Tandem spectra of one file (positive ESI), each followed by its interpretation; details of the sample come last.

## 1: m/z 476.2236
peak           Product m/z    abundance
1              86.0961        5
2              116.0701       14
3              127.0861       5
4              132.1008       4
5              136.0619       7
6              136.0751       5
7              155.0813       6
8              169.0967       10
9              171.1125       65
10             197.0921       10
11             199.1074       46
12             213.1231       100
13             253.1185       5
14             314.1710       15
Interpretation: C20H34N3O10+; most likely C20H33N3O10 as [M+H]+. No structure assigned. (p = 0.99). RT = 162 s.
Candidates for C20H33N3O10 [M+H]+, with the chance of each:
  CC(OC1OC(CO)C(O)C(O)C1O)C(N)C(=O)N1CCCC1C(=O)N1CCCC1C(=O)O (in silico), p=0.16
  other, p=0.84
Assigned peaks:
  86.0961 C5H12N+
  116.0701 C5H10NO2+
  127.0861 C6H11N2O+
  132.1008 C6H14NO2+
  136.0751 C8H10NO+
  155.0813 C7H11N2O2+
  169.0967 C8H13N2O2+
  171.1125 C8H15N2O2+
  197.0921 C9H13N2O3+
  199.1074 C9H15N2O3+
  213.1231 C10H17N2O3+
  314.1710 C16H26O6+•

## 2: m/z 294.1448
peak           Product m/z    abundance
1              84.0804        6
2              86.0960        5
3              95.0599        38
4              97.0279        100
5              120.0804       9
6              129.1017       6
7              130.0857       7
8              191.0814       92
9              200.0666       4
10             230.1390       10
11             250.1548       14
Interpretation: Tentative composition C14H20N3O4+. (p = 0.60). RT = 161 s.
Assigned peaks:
  84.0804 C5H10N+
  86.0960 C5H12N+
  95.0599 C5H7N2+
  97.0279 C5H5O2+
  120.0804 C8H10N+
  129.1017 C6H13N2O+
  130.0857 C6H12NO2+
  191.0814 C10H11N2O2+
  200.0666 C7H10N3O4+
  250.1548 C13H20N3O2+

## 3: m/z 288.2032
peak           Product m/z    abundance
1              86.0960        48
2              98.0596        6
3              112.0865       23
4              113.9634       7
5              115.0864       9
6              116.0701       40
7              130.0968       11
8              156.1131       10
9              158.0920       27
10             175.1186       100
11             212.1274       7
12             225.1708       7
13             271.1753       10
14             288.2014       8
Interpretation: C12H25N5O3, [M+H]+: isoleucylarginine or an isomer (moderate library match). CCC(C)C(N)C(=O)NC(CCCN=C(N)N)C(=O)O. Class: Carboxylic acids and derivatives. RT = 162 s.
Assigned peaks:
  86.0960 C5H12N+
  98.0596 C5H8NO+
  112.0865 C5H10N3+
  115.0864 C5H11N2O+
  116.0701 C5H10NO2+
  130.0968 C5H12N3O+
  156.1131 C7H14N3O+
  158.0920 C6H12N3O2+
  175.1186 C6H15N4O2+
  225.1708 C11H21N4O+
  271.1753 C12H23N4O3+
  288.2014 precursor

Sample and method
Species: Sorghum bicolor
Mass spectrometer: Orbitrap Fusion
Preparation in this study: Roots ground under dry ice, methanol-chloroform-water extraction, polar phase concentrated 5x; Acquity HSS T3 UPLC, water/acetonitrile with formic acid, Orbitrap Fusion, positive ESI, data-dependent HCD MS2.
Run details: strain: accession PI29; method: HSS T3 reversed-phase LC, positive ESI, Orbitrap Fusion; material: root
Project: Sorghum Root Metabolomics
Tags: Sorghum, root, plant
